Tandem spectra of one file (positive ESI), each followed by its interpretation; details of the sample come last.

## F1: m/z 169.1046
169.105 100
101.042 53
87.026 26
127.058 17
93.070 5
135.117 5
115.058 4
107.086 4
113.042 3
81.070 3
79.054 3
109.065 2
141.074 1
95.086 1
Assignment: Composition C10H17S+; not identified further. Estimated probability 1.00. tR 79 s.
Annotated peaks: 79.054 C6H7+ (loss of C4H10S) | 81.070 C6H9+ (loss of C4H8S) | 87.026 C4H7S+ (loss of C6H10) | 93.070 C7H9+ (loss of C3H8S) | 101.042 C5H9S+ (loss of C5H8) | 107.086 C8H11+ (loss of C2H6S) | 113.042 C6H9S+ (loss of C4H8) | 115.058 C6H11S+ (loss of C4H6) | 127.058 C7H11S+ (loss of C3H6) | 135.117 C10H15+ (loss of H2S) | 169.105 C10H17S+ precursor

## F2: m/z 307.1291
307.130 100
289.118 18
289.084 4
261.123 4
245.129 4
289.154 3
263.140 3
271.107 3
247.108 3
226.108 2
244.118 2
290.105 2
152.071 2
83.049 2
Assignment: Composition C15H19N2O5+; not identified further. Estimated probability 1.00. tR 81 s.
Annotated peaks: 83.049 C5H7O+ | 152.071 C8H10NO2+ | 226.108 C11H16NO4+ (loss of C4H3NO) | 245.129 C14H17N2O2+ (loss of CH2O3) | 247.108 C13H15N2O3+ (loss of C2H4O2) | 261.123 C14H17N2O3+ (loss of CH2O2) | 263.140 C14H19N2O3+ (loss of CO2) | 289.118 C15H17N2O4+ (loss of H2O) | 307.130 C15H19N2O5+ precursor

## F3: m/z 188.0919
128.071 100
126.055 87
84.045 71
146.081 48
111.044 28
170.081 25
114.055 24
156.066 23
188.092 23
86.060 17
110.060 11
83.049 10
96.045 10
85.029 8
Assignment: Composition C8H14NO4+; not identified further. Class: Organooxygen compounds. Estimated probability 1.00. tR 76 s.
Annotated peaks: 83.049 C5H7O+ | 84.045 C4H6NO+ | 85.029 C4H5O2+ | 86.060 C4H8NO+ | 96.045 C5H6NO+ (loss of C3H8O3) | 110.060 C6H8NO+ (loss of C2H6O3) | 111.044 C6H7O2+ (loss of C2H7NO2) | 114.055 C5H8NO2+ (loss of C3H6O2) | 126.055 C6H8NO2+ (loss of C2H6O2) | 128.071 C6H10NO2+ (loss of C2H4O2) | 146.081 C6H12NO3+ (loss of C2H2O) | 156.066 C7H10NO3+ (loss of CH4O) | 170.081 C8H12NO3+ (loss of H2O) | 188.092 C8H14NO4+ precursor

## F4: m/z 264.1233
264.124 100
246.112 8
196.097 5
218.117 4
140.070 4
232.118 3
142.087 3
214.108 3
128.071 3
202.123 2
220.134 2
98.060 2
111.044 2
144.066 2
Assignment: Composition C14H18NO4+; not identified further. Estimated probability 1.00. tR 86 s.
Annotated peaks: 98.060 C5H8NO+ | 111.044 C6H7O2+ | 128.071 C6H10NO2+ | 140.070 C7H10NO2+ | 142.087 C7H12NO2+ | 144.066 C6H10NO3+ | 196.097 C10H14NO3+ (loss of C4H4O) | 202.123 C13H16NO+ (loss of CH2O3) | 214.108 C10H16NO4+ (loss of C4H2) | 218.117 C13H16NO2+ (loss of CH2O2) | 220.134 C13H18NO2+ (loss of CO2) | 246.112 C14H16NO3+ (loss of H2O) | 264.124 C14H18NO4+ precursor

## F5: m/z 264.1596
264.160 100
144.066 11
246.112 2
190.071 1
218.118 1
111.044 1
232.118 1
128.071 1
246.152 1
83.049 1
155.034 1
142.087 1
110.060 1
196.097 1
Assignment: Composition C15H22NO3+; not identified further. Estimated probability 0.95. tR 76 s.
Annotated peaks: 83.049 C5H7O+ | 110.060 C6H8NO+ | 111.044 C6H7O2+ | 128.071 C6H10NO2+ | 142.087 C7H12NO2+ | 144.066 C6H10NO3+ | 196.097 C10H14NO3+ (loss of C5H8) | 218.118 C13H16NO2+ (loss of C2H6O) | 264.160 C15H22NO3+ precursor

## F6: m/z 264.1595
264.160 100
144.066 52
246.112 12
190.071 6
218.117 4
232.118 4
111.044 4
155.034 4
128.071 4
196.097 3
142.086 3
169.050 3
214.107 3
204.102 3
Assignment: Composition C15H22NO3+; not identified further. Estimated probability 0.95. tR 82 s.
Annotated peaks: 111.044 C6H7O2+ | 128.071 C6H10NO2+ | 142.086 C7H12NO2+ | 144.066 C6H10NO3+ | 196.097 C10H14NO3+ (loss of C5H8) | 204.102 C12H14NO2+ (loss of C3H8O) | 218.117 C13H16NO2+ (loss of C2H6O) | 264.160 C15H22NO3+ precursor

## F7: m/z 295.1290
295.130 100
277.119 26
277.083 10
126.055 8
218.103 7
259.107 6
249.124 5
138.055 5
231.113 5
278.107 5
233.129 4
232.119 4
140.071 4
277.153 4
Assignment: Composition C14H19N2O5+; not identified further. Estimated probability 1.00. tR 78 s.
Annotated peaks: 126.055 C6H8NO2+ | 138.055 C7H8NO2+ | 140.071 C7H10NO2+ | 218.103 C9H16NO5+ (loss of C5H3N) | 231.113 C13H15N2O2+ (loss of CH2O2 + H2O) | 233.129 C13H17N2O2+ (loss of CH2O3) | 249.124 C13H17N2O3+ (loss of CH2O2) | 277.119 C14H17N2O4+ (loss of H2O) | 295.130 C14H19N2O5+ precursor

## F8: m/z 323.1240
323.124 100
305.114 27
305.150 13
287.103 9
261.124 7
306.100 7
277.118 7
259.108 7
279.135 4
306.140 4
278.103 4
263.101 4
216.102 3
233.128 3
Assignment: Composition C15H19N2O6+; not identified further. Estimated probability 0.99. tR 79 s.
Annotated peaks: 216.102 C13H14NO2+ | 233.128 C13H17N2O2+ (loss of C2H2O4) | 259.108 C14H15N2O3+ (loss of CH2O2 + H2O) | 261.124 C14H17N2O3+ (loss of CH2O3) | 277.118 C14H17N2O4+ (loss of CH2O2) | 278.103 C14H16NO5+ (loss of CH3NO) | 279.135 C14H19N2O4+ (loss of CO2) | 287.103 C15H15N2O4+ (loss of 2 H2O) | 305.114 C15H17N2O5+ (loss of H2O) | 323.124 C15H19N2O6+ precursor

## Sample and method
Source given for the study: Ocean Environmental Samples
MS platform: Q Exactive
Study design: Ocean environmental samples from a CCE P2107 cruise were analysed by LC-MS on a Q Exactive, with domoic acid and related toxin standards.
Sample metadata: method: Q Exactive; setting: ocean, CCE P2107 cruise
Project: 220420 CCEP2107JA EnvMetabOrbi
Keywords: Ocean
